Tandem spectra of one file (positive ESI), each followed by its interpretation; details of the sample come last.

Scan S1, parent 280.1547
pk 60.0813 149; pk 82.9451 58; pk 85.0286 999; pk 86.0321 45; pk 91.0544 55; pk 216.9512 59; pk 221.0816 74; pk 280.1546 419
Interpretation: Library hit: Phenylacetyl-carnitine; C15H22NO4; [M]+; C[N+](C)(C)CC(CC(=O)O)OC(=O)Cc1ccccc1. Elutes at 2.3 min.
Assigned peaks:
  m/z 280.1546 C15H22NO4+ (precursor)
  m/z 221.0816 C12H13O4+
  m/z 91.0544 C7H7+ benzyl/tropylium
  m/z 85.0286 C4H5O2+ acylcarnitine marker
  m/z 60.0813 C3H10N+ protonated trimethylamine

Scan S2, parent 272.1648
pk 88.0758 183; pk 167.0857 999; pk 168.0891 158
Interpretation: [M+H]+ of Diphenhydramine-N-oxide (C17H21NO2); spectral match. c1ccccc1C(OCC[N+](C)(C)[O-])c1ccccc1. Elutes at 3.6 min.
Assigned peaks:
  m/z 167.0857 C13H11+
  m/z 88.0758 C4H10NO+

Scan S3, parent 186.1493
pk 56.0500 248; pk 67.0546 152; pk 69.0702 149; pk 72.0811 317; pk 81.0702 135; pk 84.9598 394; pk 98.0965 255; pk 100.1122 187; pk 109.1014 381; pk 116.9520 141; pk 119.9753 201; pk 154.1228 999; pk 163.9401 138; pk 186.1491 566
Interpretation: Likely formula C10H19NO2 ([M+H]+, ion C10H20NO2+). Elutes at 3.1 min.
Ranked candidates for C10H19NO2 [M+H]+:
  23% methyl 2-[1-(aminomethyl)cyclohexyl]acetate, COC(=O)CC1(CN)CCCCC1
  77% none of these
Assigned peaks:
  m/z 186.1491 C10H20NO2+ (precursor)
  m/z 154.1228 C9H16NO+
  m/z 109.1014 C8H13+
  m/z 100.1122 C6H14N+
  m/z 98.0965 C6H12N+
  m/z 81.0702 C6H9+
  m/z 72.0811 C4H10N+
  m/z 69.0702 C5H9+
  m/z 67.0546 C5H7+
  m/z 56.0500 C3H6N+

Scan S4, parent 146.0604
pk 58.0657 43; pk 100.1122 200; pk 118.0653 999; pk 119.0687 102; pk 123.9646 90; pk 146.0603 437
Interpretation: Composition C9H8NO+; not identified further. Likely class: Indoles and derivatives. Elutes at 2.9 min.
Assigned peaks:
  m/z 146.0603 C9H8NO+ (precursor)
  m/z 118.0653 C8H8N+

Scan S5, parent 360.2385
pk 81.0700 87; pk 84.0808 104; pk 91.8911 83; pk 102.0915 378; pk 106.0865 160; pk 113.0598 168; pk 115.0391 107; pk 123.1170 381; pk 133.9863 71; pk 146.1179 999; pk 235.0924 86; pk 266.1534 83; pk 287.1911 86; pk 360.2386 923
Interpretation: Likely formula C18H33NO6 ([M+H]+, ion C18H34NO6+). Elutes at 2.4 min.
Ranked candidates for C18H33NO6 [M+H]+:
  4% COC(=O)CCC(=O)OC1CC(C)(C)N(OCC(C)(C)O)C(C)(C)C1
  3% CC(C)(O)CON1C(C)(C)CC(OC(=O)CCCC(=O)O)CC1(C)C
  3% CC1(C)CC(O)CC(C)(C)N1CCOCCOC(=O)CCCC(=O)O (in silico)
  90% none of these
Assigned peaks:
  m/z 360.2386 C18H34NO6+ (precursor)
  m/z 146.1179 C7H16NO2+
  m/z 123.1170 C9H15+
  m/z 115.0391 C5H7O3+
  m/z 113.0598 C6H9O2+
  m/z 106.0865 C4H12NO2+
  m/z 102.0915 C5H12NO+
  m/z 84.0808 C5H10N+
  m/z 81.0700 C6H9+

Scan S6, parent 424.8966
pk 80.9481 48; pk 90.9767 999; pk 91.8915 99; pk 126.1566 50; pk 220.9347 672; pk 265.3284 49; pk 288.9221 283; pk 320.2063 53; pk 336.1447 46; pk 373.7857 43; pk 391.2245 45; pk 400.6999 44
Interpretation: Unassigned. Elutes at 4.0 min.

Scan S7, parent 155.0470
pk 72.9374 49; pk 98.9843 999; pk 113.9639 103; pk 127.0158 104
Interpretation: Composition C4H12O4P+; not identified further. Likely class: Organic phosphoric acids and derivatives. Possibly formed in the source. Elutes at 3.1 min.
Assigned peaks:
  m/z 127.0158 C2H8O4P+
  m/z 98.9843 H4O4P+

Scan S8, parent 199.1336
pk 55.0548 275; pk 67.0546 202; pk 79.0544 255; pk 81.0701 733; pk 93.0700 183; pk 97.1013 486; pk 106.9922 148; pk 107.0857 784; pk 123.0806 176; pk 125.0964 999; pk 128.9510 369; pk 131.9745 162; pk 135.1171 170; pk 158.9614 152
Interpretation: Composition C11H19O3+; not identified further. Elutes at 3.0 min.
Assigned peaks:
  m/z 135.1171 C10H15+
  m/z 125.0964 C8H13O+
  m/z 123.0806 C8H11O+
  m/z 107.0857 C8H11+
  m/z 97.1013 C7H13+
  m/z 93.0700 C7H9+
  m/z 81.0701 C6H9+
  m/z 79.0544 C6H7+
  m/z 67.0546 C5H7+
  m/z 55.0548 C4H7+

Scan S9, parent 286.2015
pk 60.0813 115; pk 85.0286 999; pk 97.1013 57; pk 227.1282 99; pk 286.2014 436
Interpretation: acylcarnitine; CAR 8:1; C15H27NO4; [M+H]+. Elutes at 3.2 min.
Assigned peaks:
  m/z 286.2014 C15H28NO4+ (precursor)
  m/z 227.1282 C12H19O4+
  m/z 97.1013 C7H13+
  m/z 85.0286 C4H5O2+
  m/z 60.0813 C3H10N+

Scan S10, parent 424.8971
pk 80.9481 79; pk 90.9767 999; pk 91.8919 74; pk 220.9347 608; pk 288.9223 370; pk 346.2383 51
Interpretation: No confident match or formula. Elutes at 4.6 min.

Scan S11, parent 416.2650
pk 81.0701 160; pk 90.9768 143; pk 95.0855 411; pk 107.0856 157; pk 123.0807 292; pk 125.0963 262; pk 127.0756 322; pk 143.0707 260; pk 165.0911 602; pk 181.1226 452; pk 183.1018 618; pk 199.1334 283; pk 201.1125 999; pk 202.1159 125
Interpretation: [M+NH4]+ of C21H34O7. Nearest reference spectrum 2-[5-[2-[2-[5-(2-oxopropyl)oxolan-2-yl]propanoyloxy]butyl]oxolan-2-yl]propanoic acid, CCC(CC1CCC(C(C)C(=O)O)O1)OC(=O)C(C)C1CCC(CC(C)=O)O1; the fit is partial, so an isomer is as likely. Elutes at 4.4 min.
Assigned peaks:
  m/z 201.1125 C10H17O4+
  m/z 199.1334 C11H19O3+
  m/z 183.1018 C10H15O3+
  m/z 181.1226 C11H17O2+
  m/z 165.0911 C10H13O2+
  m/z 143.0707 C7H11O3+
  m/z 127.0756 C7H11O2+
  m/z 125.0963 C8H13O+
  m/z 123.0807 C8H11O+
  m/z 107.0856 C8H11+
  m/z 95.0855 C7H11+
  m/z 81.0701 C6H9+

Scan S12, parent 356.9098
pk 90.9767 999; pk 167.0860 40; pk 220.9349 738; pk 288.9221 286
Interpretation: Unknown. Elutes at 3.8 min.

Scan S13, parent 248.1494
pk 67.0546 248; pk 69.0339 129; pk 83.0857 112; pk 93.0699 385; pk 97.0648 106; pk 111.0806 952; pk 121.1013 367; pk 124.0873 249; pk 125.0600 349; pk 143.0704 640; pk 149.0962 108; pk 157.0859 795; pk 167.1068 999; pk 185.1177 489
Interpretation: Likely formula C11H18O5 ([M+NH4]+, ion C11H22NO5+). Elutes at 3.3 min.
Ranked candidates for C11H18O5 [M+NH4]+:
  10% CC(CC1CCC(C(C)C(=O)O)O1)OC=O (in silico)
  9% CCC(C(=O)O)C1CCC(C(C)C(=O)O)O1 (in silico)
  81% none of these
Assigned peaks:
  m/z 185.1177 C10H17O3+
  m/z 167.1068 C10H15O2+
  m/z 157.0859 C8H13O3+
  m/z 149.0962 C10H13O+
  m/z 143.0704 C7H11O3+
  m/z 125.0600 C7H9O2+
  m/z 121.1013 C9H13+
  m/z 111.0806 C7H11O+
  m/z 97.0648 C6H9O+
  m/z 93.0699 C7H9+
  m/z 83.0857 C6H11+
  m/z 69.0339 C4H5O+
  m/z 67.0546 C5H7+

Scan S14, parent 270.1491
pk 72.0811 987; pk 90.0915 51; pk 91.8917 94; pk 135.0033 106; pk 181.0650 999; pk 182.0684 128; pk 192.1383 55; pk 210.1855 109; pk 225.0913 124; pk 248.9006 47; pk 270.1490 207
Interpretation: Likely formula C17H19NO2 ([M+H]+, ion C17H20NO2+). Elutes at 3.3 min.
Ranked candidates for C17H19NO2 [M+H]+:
  7% CC(OC(=O)c1ccc(-c2ccccc2)cc1)N(C)C (in silico)
  4% CN(C)CCOC(=O)c1ccc(-c2ccccc2)cc1 (in silico)
  89% none of these
Assigned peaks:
  m/z 270.1490 C17H20NO2+ (precursor)
  m/z 225.0913 C15H13O2+
  m/z 181.0650 C13H9O+
  m/z 90.0915 C4H12NO+
  m/z 72.0811 C4H10N+

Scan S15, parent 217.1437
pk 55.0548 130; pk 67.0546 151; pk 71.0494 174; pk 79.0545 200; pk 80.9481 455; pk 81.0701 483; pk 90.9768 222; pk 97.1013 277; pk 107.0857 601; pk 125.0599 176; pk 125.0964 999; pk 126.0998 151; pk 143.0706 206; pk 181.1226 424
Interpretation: Likely formula C11H20O4 ([M+H]+, ion C11H21O4+). Elutes at 3.0 min.
Ranked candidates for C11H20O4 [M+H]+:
  21% CCC(O)CC1CCC(C(C)C(=O)O)O1
  9% CC(O)C(C)C1CCC(C(C)C(=O)O)O1 (in silico)
  5% 4,6-dihydroxy-3,5,7,8-tetramethyloxocan-2-one, CC1OC(=O)C(C)C(O)C(C)C(O)C1C
  3% 4-hydroxy-7-[(2R)-2-hydroxybutyl]-3-methyloxepan-2-one, CCC(O)CC1CCC(O)C(C)C(=O)O1
  62% none of these
Assigned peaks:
  m/z 181.1226 C11H17O2+
  m/z 143.0706 C7H11O3+
  m/z 125.0964 C8H13O+
  m/z 107.0857 C8H11+
  m/z 97.1013 C7H13+
  m/z 81.0701 C6H9+
  m/z 79.0545 C6H7+
  m/z 71.0494 C4H7O+
  m/z 67.0546 C5H7+
  m/z 55.0548 C4H7+

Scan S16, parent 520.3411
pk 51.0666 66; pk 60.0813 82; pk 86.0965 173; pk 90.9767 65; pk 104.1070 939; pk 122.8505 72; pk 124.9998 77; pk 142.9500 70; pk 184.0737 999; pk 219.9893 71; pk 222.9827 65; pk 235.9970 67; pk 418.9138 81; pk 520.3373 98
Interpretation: LPC 18:2, C26H50NO7P, [M+H]+; lysophosphatidylcholine by its class-specific fragments. Elutes at 5.1 min.
Assigned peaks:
  m/z 520.3373 C26H51NO7P+ (precursor)
  m/z 184.0737 C5H15NO4P+
  m/z 124.9998 C2H6O4P+
  m/z 104.1070 C5H14NO+
  m/z 86.0965 C5H12N+
  m/z 60.0813 C3H10N+

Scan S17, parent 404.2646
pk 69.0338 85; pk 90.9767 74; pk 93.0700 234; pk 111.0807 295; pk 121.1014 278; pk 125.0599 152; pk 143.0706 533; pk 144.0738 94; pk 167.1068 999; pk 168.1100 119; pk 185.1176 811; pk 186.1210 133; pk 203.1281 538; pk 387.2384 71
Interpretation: C20H34O7, seen as [M+NH4]+. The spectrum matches 2-[5-[2-[2-[5-(2-hydroxypropyl)oxolan-2-yl]propanoyloxy]propyl]oxolan-2-yl]propanoic acid, CC(O)CC1CCC(C(C)C(=O)OC(C)CC2CCC(C(C)C(=O)O)O2)O1 (MSI level 2). Elutes at 4.1 min.
Assigned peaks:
  m/z 203.1281 C10H19O4+
  m/z 185.1176 C10H17O3+
  m/z 167.1068 C10H15O2+
  m/z 143.0706 C7H11O3+
  m/z 125.0599 C7H9O2+
  m/z 121.1014 C9H13+
  m/z 111.0807 C7H11O+
  m/z 93.0700 C7H9+
  m/z 69.0338 C4H5O+

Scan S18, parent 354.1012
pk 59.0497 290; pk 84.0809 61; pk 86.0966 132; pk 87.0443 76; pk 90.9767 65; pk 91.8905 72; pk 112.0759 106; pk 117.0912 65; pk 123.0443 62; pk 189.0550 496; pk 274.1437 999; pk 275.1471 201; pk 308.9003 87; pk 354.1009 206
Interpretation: Likely formula C16H19NO6S ([M+H]+, ion C16H20NO6S+). Elutes at 3.6 min.
Ranked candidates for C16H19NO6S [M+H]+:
  11% O=C(C=CC=Cc1ccc(O)c(OS(=O)(=O)O)c1)N1CCCCC1 (in silico)
  9% O=C(C=CC=Cc1ccc(OS(=O)(=O)O)c(O)c1)N1CCCCC1 (in silico)
  80% none of these
Assigned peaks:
  m/z 354.1009 C16H20NO6S+ (precursor)
  m/z 274.1437 C16H20NO3+
  m/z 189.0550 C11H9O3+
  m/z 123.0443 C7H7O2+
  m/z 117.0912 C6H13O2+
  m/z 112.0759 C6H10NO+
  m/z 87.0443 C4H7O2+
  m/z 86.0966 C5H12N+
  m/z 84.0809 C5H10N+
  m/z 59.0497 C3H7O+

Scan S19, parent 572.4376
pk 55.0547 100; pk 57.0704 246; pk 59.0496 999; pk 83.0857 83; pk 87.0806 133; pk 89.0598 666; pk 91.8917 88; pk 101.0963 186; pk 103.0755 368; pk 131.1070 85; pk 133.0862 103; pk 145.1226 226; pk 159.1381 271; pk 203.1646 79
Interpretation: Likely formula C28H58O10 ([M+NH4]+, ion C28H62NO10+). Likely class: Organooxygen compounds. Elutes at 4.9 min.
Assigned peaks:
  m/z 203.1646 C11H23O3+
  m/z 159.1381 C9H19O2+
  m/z 145.1226 C8H17O2+
  m/z 133.0862 C6H13O3+
  m/z 131.1070 C7H15O2+
  m/z 103.0755 C5H11O2+
  m/z 101.0963 C6H13O+
  m/z 89.0598 C4H9O2+
  m/z 87.0806 C5H11O+
  m/z 83.0857 C6H11+
  m/z 59.0496 C3H7O+
  m/z 57.0704 C4H9+
  m/z 55.0547 C4H7+

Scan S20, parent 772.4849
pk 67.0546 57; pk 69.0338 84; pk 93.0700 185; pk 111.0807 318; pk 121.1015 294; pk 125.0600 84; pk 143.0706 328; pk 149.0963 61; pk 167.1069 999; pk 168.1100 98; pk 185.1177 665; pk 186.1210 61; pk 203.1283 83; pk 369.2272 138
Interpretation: Likely formula C40H66O13 ([M+NH4]+, ion C40H70NO13+). Elutes at 5.8 min.
Ranked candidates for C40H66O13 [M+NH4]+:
  16% CC(O)CC1CCC(C(C)C(=O)OC(C)CC2CCC(C(C)C(=O)OC(C)CC3CCC(C(C)C(=O)OC(C)CC4CCC(C(C)C(=O)O)O4)O3)O2)O1 (in silico)
  84% none of these
Assigned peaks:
  m/z 369.2272 C20H33O6+
  m/z 203.1283 C10H19O4+
  m/z 185.1177 C10H17O3+
  m/z 167.1069 C10H15O2+
  m/z 149.0963 C10H13O+
  m/z 143.0706 C7H11O3+
  m/z 125.0600 C7H9O2+
  m/z 121.1015 C9H13+
  m/z 111.0807 C7H11O+
  m/z 93.0700 C7H9+
  m/z 69.0338 C4H5O+
  m/z 67.0546 C5H7+

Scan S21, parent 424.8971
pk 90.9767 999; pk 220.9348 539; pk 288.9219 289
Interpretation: Not annotated. Elutes at 5.2 min.

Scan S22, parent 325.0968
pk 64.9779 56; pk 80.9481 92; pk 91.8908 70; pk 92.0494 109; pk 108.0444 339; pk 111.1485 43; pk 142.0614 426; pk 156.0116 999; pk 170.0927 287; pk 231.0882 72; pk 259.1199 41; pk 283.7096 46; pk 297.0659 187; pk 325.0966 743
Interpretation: Likely formula C13H16N4O4S ([M+H]+, ion C13H17N4O4S+). Likely class: Benzene and substituted derivatives. Elutes at 3.7 min.
Ranked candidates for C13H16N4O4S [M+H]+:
  9% CCOc1nc(NS(=O)(=O)c2ccc(N)cc2)cc(OC)n1 (in silico)
  5% CCOc1cc(NS(=O)(=O)c2ccc(N)cc2)nc(OC)n1 (in silico)
  3% CCOc1cc(OC)nc(NS(=O)(=O)c2ccc(N)cc2)n1 (in silico)
  83% none of these
Assigned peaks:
  m/z 325.0966 C13H17N4O4S+ (precursor)
  m/z 297.0659 C11H13N4O4S+
  m/z 259.1199 C13H15N4O2+
  m/z 231.0882 C11H11N4O2+
  m/z 170.0927 C7H12N3O2+
  m/z 156.0116 C6H6NO2S+
  m/z 142.0614 C5H8N3O2+
  m/z 108.0444 C6H6NO+
  m/z 92.0494 C6H6N+

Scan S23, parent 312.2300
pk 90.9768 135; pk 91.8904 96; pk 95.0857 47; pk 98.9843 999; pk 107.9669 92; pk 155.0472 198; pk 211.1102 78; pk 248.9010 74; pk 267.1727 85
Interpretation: Composition C16H35KNO2+; not identified further. Another ion of the same compound would help confirm this. Elutes at 5.3 min.
Assigned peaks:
  m/z 267.1727 C14H28KO2+
  m/z 211.1102 C10H20KO2+
  m/z 155.0472 C6H12KO2+
  m/z 98.9843 C2H4KO2+
  m/z 95.0857 C7H11+

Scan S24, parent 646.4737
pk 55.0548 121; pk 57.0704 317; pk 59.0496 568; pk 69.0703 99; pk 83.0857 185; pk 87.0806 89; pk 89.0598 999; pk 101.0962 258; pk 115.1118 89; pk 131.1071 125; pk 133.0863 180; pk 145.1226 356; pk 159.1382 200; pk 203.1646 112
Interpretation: Likely formula C31H64O12 ([M+NH4]+, ion C31H68NO12+). Likely class: Organooxygen compounds. Elutes at 4.5 min.
Assigned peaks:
  m/z 203.1646 C11H23O3+
  m/z 159.1382 C9H19O2+
  m/z 145.1226 C8H17O2+
  m/z 133.0863 C6H13O3+
  m/z 131.1071 C7H15O2+
  m/z 115.1118 C7H15O+
  m/z 101.0962 C6H13O+
  m/z 89.0598 C4H9O2+
  m/z 87.0806 C5H11O+
  m/z 83.0857 C6H11+
  m/z 69.0703 C5H9+
  m/z 59.0496 C3H7O+
  m/z 57.0704 C4H9+
  m/z 55.0548 C4H7+

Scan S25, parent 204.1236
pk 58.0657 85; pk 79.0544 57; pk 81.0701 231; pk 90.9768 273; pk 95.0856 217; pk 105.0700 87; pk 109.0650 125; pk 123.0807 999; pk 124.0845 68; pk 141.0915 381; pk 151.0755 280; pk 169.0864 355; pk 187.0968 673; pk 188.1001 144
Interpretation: Composition C9H18NO4+; not identified further. Elutes at 2.5 min.
Assigned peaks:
  m/z 187.0968 C9H15O4+
  m/z 169.0864 C9H13O3+
  m/z 151.0755 C9H11O2+
  m/z 141.0915 C8H13O2+
  m/z 123.0807 C8H11O+
  m/z 109.0650 C7H9O+
  m/z 105.0700 C8H9+
  m/z 95.0856 C7H11+
  m/z 81.0701 C6H9+
  m/z 79.0544 C6H7+

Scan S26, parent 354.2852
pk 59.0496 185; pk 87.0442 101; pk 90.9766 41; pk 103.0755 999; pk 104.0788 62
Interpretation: Likely formula C17H36O6 ([M+NH4]+, ion C17H40NO6+). Elutes at 5.0 min.
Ranked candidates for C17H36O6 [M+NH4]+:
  42% CCCCOCCOCCOCOCCOCCOCCCC
  58% none of these
Assigned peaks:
  m/z 103.0755 C5H11O2+
  m/z 87.0442 C4H7O2+
  m/z 59.0496 C3H7O+

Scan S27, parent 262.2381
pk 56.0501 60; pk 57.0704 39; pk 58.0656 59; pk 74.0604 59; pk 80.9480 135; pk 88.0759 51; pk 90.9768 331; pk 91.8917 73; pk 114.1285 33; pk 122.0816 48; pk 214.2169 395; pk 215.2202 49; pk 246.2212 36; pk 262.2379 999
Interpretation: Composition C14H32NO3+; not identified further. Likely class: Organonitrogen compounds. Elutes at 3.8 min.
Ranked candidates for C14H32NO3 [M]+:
  15% CCCCCCCCCC[N+](O)(CCO)CCO (in silico)
  85% none of these
Assigned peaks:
  m/z 262.2379 C14H32NO3+ (precursor)
  m/z 214.2169 C13H28NO+
  m/z 122.0816 C4H12NO3+
  m/z 114.1285 C7H16N+
  m/z 88.0759 C4H10NO+
  m/z 74.0604 C3H8NO+
  m/z 58.0656 C3H8N+
  m/z 57.0704 C4H9+
  m/z 56.0501 C3H6N+

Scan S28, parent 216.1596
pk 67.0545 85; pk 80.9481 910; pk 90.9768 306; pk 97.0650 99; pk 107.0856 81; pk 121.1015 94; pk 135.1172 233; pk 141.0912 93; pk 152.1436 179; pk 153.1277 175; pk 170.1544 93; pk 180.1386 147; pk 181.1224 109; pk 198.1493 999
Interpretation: Composition C11H22NO3+; not identified further. Elutes at 3.3 min.
Assigned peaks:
  m/z 198.1493 C11H20NO2+
  m/z 181.1224 C11H17O2+
  m/z 180.1386 C11H18NO+
  m/z 170.1544 C10H20NO+
  m/z 153.1277 C10H17O+
  m/z 152.1436 C10H18N+
  m/z 141.0912 C8H13O2+
  m/z 135.1172 C10H15+
  m/z 121.1015 C9H13+
  m/z 107.0856 C8H11+
  m/z 97.0650 C6H9O+
  m/z 67.0545 C5H7+

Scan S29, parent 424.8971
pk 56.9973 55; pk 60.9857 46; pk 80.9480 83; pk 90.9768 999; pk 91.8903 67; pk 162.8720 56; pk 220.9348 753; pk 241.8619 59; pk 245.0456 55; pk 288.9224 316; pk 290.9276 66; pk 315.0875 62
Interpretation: No confident match or formula. Elutes at 3.7 min.

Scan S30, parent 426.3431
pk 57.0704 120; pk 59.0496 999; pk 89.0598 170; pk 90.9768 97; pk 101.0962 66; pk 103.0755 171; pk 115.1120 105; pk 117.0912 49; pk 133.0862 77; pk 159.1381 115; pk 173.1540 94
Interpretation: Likely formula C21H44O7 ([M+NH4]+, ion C21H48NO7+). Likely class: Organooxygen compounds. Elutes at 4.7 min.
Assigned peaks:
  m/z 173.1540 C10H21O2+
  m/z 159.1381 C9H19O2+
  m/z 133.0862 C6H13O3+
  m/z 117.0912 C6H13O2+
  m/z 115.1120 C7H15O+
  m/z 103.0755 C5H11O2+
  m/z 101.0962 C6H13O+
  m/z 89.0598 C4H9O2+
  m/z 59.0496 C3H7O+
  m/z 57.0704 C4H9+

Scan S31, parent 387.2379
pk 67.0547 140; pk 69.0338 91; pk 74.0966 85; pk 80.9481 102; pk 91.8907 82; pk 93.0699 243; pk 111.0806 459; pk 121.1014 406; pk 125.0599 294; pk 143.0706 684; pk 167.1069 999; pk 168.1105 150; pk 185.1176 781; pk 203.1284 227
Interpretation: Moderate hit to 2-[5-[2-[2-[5-(2-hydroxypropyl)oxolan-2-yl]propanoyloxy]propyl]oxolan-2-yl]propanoic acid, CC(O)CC1CCC(C(C)C(=O)OC(C)CC2CCC(C(C)C(=O)O)O2)O1; C20H34O7 as [M+H]+. The formula is firmer than the structure. Elutes at 4.1 min.
Assigned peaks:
  m/z 203.1284 C10H19O4+
  m/z 185.1176 C10H17O3+
  m/z 167.1069 C10H15O2+
  m/z 143.0706 C7H11O3+
  m/z 125.0599 C7H9O2+
  m/z 121.1014 C9H13+
  m/z 111.0806 C7H11O+
  m/z 93.0699 C7H9+
  m/z 69.0338 C4H5O+
  m/z 67.0547 C5H7+

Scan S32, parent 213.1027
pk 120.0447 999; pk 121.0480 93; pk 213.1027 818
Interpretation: Likely formula C13H12N2O ([M+H]+, ion C13H13N2O+). Elutes at 2.6 min.
Ranked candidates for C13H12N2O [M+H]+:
  48% bis(4-aminophenyl)methanone, Nc1ccc(C(=O)c2ccc(N)cc2)cc1
  52% none of these
Assigned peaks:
  m/z 213.1027 C13H13N2O+ (precursor)
  m/z 120.0447 C7H6NO+

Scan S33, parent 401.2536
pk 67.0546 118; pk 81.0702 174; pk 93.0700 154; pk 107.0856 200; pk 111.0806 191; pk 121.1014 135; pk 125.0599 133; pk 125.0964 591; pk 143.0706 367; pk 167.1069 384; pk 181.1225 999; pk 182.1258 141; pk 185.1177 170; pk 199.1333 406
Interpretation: Likely formula C21H36O7 ([M+H]+, ion C21H37O7+). Elutes at 4.3 min.
Ranked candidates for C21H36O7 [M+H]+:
  47% Bonactin, CCC(O)CC1CCC(C(C)C(=O)OC(C)CC2CCC(C(C)C(=O)O)O2)O1
  16% Feigrisolide C, CCC(O)CC1CCC(O)C(C)C(=O)OC(C)CC2CCC(O2)C(C)C(=O)O1
  11% homononactyl nonactate, CCC(CC1CCC(C(C)C(=O)O)O1)OC(=O)C(C)C1CCC(CC(C)O)O1
  26% none of these
Assigned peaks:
  m/z 199.1333 C11H19O3+
  m/z 185.1177 C10H17O3+
  m/z 181.1225 C11H17O2+
  m/z 167.1069 C10H15O2+
  m/z 143.0706 C7H11O3+
  m/z 125.0964 C8H13O+
  m/z 125.0599 C7H9O2+
  m/z 121.1014 C9H13+
  m/z 111.0806 C7H11O+
  m/z 107.0856 C8H11+
  m/z 93.0700 C7H9+
  m/z 81.0702 C6H9+
  m/z 67.0546 C5H7+

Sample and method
Organism: Homo sapiens
MS platform: Q Exactive
Material: serum
Dataset: U19 T1000 Serum Untargeted Metabolomics
Tags: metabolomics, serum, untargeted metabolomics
